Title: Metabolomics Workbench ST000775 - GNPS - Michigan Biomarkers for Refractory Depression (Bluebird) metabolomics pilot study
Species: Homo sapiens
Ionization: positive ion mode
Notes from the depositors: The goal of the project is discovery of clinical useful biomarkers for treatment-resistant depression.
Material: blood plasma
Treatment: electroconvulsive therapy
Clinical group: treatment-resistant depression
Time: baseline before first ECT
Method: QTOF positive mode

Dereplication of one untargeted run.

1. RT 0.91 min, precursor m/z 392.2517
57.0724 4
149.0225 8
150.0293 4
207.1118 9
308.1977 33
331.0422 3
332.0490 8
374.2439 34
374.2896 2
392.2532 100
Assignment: Ion C21H34N3O4+, likely [M+H]+ of C21H33N3O4; structure open. Estimated probability 0.93.
Structure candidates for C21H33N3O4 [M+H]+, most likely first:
CC(C)(C)C(=O)Nc1cc(NC(=O)C(C)(C)C)c(O)c(NC(=O)C(C)(C)C)c1 (in silico) (0.12)
something else (0.88)
Peak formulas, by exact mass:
392.2532 C21H34N3O4+ (precursor)
374.2439 C21H32N3O3+ (loss of H2O)
308.1977 C16H26N3O3+ (loss of C5H8O)
207.1118 C11H15N2O2+
150.0293 C6H4N3O2+
149.0225 C8H5O3+

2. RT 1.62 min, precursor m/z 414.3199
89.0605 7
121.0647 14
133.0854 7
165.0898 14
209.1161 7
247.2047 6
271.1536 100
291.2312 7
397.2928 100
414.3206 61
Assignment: Ion C23H44NO5+, likely [M+NH4]+ of C23H40O5; structure open. Estimated probability 0.99.
Structure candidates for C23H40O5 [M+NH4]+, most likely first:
CCCCCCC(C)(C)c1ccc(OCCOCCOCCOCCO)cc1 (0.43)
nonoxynol 4, CCCCCCCCCc1ccc(OCCOCCOCCOCCO)cc1 (0.14)
CCCCCC(C)(CC)c1ccc(OCCOCCOCCOCCO)cc1 (0.03)
something else (0.40)
Peak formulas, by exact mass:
414.3206 C23H44NO5+ (precursor)
397.2928 C23H41O5+ (loss of NH3)
271.1536 C14H23O5+
209.1161 C12H17O3+
121.0647 C8H9O+

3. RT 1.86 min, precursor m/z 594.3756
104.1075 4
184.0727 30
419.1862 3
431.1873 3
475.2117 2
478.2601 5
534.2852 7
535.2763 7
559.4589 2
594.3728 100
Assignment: The ion is C29H57NO9P+. Estimated probability 0.99.
Peak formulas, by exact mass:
594.3728 C29H57NO9P+ (precursor)
184.0727 C5H15NO4P+
104.1075 C5H14NO+

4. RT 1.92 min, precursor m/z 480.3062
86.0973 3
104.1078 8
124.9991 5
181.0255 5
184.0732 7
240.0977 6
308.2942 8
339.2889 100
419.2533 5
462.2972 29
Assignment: The ion is C23H47NO7P+. Estimated probability 1.00.
Peak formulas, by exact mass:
462.2972 C23H45NO6P+ (loss of H2O)
419.2533 C21H40O6P+ (loss of C2H7NO)
339.2889 C21H39O3+
308.2942 C20H38NO+
184.0732 C5H15NO4P+
181.0255 C5H10O5P+
124.9991 C2H6O4P+
104.1078 C5H14NO+

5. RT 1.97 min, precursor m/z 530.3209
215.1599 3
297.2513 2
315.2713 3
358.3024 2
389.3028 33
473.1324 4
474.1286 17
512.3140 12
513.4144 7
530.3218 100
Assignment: Fragments are those of a lysophosphatidylethanolamine. Mass fits LPE 22:4, C27H48NO7P, as [M+H]+.
Peak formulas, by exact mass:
530.3218 C27H49NO7P+ (precursor)
512.3140 C27H47NO6P+ (loss of H2O)
389.3028 C25H41O3+

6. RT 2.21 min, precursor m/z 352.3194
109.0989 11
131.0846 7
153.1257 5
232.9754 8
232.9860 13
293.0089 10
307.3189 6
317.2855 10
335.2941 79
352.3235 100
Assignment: The ion is C22H42NO2+. Estimated probability 0.93.
Peak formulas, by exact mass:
352.3235 C22H42NO2+ (precursor)
335.2941 C22H39O2+ (loss of NH3)
317.2855 C22H37O+ (loss of H2O + NH3)
131.0846 C10H11+

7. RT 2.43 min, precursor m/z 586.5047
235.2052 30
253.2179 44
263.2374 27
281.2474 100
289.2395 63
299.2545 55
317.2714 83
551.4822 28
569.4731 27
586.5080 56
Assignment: The ion is C34H68NO6+. Estimated probability 0.96.
Peak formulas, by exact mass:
586.5080 C34H68NO6+ (precursor)
317.2714 C21H35NO+•
281.2474 C18H33O2+
263.2374 C18H31O+
253.2179 C16H29O2+
235.2052 C16H27O+

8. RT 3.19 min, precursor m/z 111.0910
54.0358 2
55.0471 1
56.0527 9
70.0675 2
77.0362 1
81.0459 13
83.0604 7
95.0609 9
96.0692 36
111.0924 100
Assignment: The ion is C6H11N2+. Estimated probability 1.00.
Peak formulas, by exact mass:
111.0924 C6H11N2+ (precursor)
95.0609 C5H7N2+ (loss of CH4)
83.0604 C4H7N2+ (loss of C2H4)
